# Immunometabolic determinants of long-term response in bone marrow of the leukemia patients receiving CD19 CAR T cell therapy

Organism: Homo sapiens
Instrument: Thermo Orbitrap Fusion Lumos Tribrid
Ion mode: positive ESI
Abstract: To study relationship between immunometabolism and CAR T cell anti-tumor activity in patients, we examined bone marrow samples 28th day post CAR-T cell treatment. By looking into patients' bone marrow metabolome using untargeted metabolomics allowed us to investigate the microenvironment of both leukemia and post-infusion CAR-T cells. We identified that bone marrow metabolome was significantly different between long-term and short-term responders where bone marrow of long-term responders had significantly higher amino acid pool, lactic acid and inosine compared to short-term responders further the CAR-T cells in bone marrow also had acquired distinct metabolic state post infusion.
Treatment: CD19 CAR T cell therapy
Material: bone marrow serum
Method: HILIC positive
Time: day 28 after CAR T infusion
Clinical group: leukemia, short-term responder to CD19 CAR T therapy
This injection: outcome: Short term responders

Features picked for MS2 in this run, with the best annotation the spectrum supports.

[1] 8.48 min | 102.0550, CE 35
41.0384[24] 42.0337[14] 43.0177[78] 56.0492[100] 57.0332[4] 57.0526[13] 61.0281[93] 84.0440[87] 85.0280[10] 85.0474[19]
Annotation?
Composition C4H8NO2+; not identified further.
Peak assignments: 41.0384 C3H5+ (CH3NO2 lost) | 42.0337 C2H4N+ (C2H4O2 lost) | 43.0177 C2H3O+ (C2H5NO lost) | 56.0492 C3H6N+ (CH2O2 lost) | 57.0332 C3H5O+ (CH3NO lost) | 61.0281 C2H5O2+ (C2H3N lost) | 84.0440 C4H6NO+ (H2O lost) | 85.0280 C4H5O2+ (NH3 lost)

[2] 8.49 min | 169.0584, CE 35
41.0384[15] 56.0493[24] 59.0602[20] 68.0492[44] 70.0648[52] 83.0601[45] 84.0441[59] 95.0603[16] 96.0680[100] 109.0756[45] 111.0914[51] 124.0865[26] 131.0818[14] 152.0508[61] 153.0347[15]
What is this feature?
Composition C5H10N2NaO3+; not identified further. This ion alone may not settle the call.
Peak assignments: 41.0384 C3H5+ | 56.0493 C3H6N+ | 59.0602 C2H7N2+ | 68.0492 C4H6N+ | 70.0648 C4H8N+ (CH2NNaO3 lost) | 83.0601 C4H7N2+ (CH3NaO3 lost) | 84.0441 C4H6NO+ (CH4NNaO2 lost) | 95.0603 C5H7N2+ (H3NaO3 lost)

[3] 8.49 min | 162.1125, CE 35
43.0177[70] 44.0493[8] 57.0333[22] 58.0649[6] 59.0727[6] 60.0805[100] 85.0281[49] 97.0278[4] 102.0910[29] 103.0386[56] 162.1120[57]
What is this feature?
Composition C7H16NO3+; not identified further. Class: Organonitrogen compounds.
Peak assignments: 43.0177 C2H3O+ | 44.0493 C2H6N+ | 57.0333 C3H5O+ | 58.0649 C3H8N+ | 60.0805 C3H10N+ | 85.0281 C4H5O2+ (C3H11NO lost) | 102.0910 C5H12NO+ (C2H4O2 lost) | 103.0386 C4H7O3+ (C3H9N lost) | 162.1120 precursor

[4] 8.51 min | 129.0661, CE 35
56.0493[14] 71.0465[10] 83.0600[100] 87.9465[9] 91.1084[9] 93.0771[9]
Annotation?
Composition C5H9N2O2+; not identified further. Class: Carboxylic acids and derivatives.
Peak assignments: 56.0493 C3H6N+ (C2H3NO2 lost) | 83.0600 C4H7N2+ (CH2O2 lost)

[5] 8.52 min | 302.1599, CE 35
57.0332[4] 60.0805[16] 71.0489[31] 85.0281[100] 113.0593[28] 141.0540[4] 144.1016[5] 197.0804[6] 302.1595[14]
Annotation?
[M+H]+ of CAR 7:2;O2, C14H23NO6 (rule-based lipid annotation).
Peak assignments: 57.0332 C3H5O+ | 60.0805 C3H10N+ | 71.0489 C4H7O+ | 85.0281 C4H5O2+ | 113.0593 C6H9O2+ | 141.0540 C7H9O3+ | 144.1016 C7H14NO2+ | 197.0804 C10H13O4+ | 302.1595 precursor

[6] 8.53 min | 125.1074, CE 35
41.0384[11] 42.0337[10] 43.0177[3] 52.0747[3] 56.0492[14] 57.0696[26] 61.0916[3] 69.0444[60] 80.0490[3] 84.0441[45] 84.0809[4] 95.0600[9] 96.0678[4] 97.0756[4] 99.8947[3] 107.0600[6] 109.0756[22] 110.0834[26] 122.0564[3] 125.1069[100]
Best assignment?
Composition C7H13N2+; not identified further.
Peak assignments: 41.0384 C3H5+ (C4H8N2 lost) | 42.0337 C2H4N+ (C5H9N lost) | 56.0492 C3H6N+ (C4H7N lost) | 57.0696 C4H9+ (C3H4N2 lost) | 69.0444 C3H5N2+ (C4H8 lost) | 80.0490 C5H6N+ (C2H7N lost) | 84.0809 C5H10N+ (C2H3N lost) | 95.0600 C5H7N2+ (C2H6 lost) | 97.0756 C5H9N2+ (C2H4 lost) | 109.0756 C6H9N2+ (CH4 lost) | 125.1069 precursor

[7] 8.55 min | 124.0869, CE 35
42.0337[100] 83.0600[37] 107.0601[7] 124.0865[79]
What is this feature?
Composition C6H10N3+; not identified further.
Peak assignments: 42.0337 C2H4N+ (C4H6N2 lost) | 83.0600 C4H7N2+ (C2H3N lost) | 107.0601 C6H7N2+ (NH3 lost) | 124.0865 precursor

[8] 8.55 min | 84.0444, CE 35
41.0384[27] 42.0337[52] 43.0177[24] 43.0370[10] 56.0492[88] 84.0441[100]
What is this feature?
Composition C4H6NO+; not identified further. May be an in-source fragment.
Peak assignments: 41.0384 C3H5+ (HNCO lost) | 42.0337 C2H4N+ (C2H2O lost) | 43.0177 C2H3O+ (C2H3N lost) | 56.0492 C3H6N+ (CO lost) | 84.0441 precursor
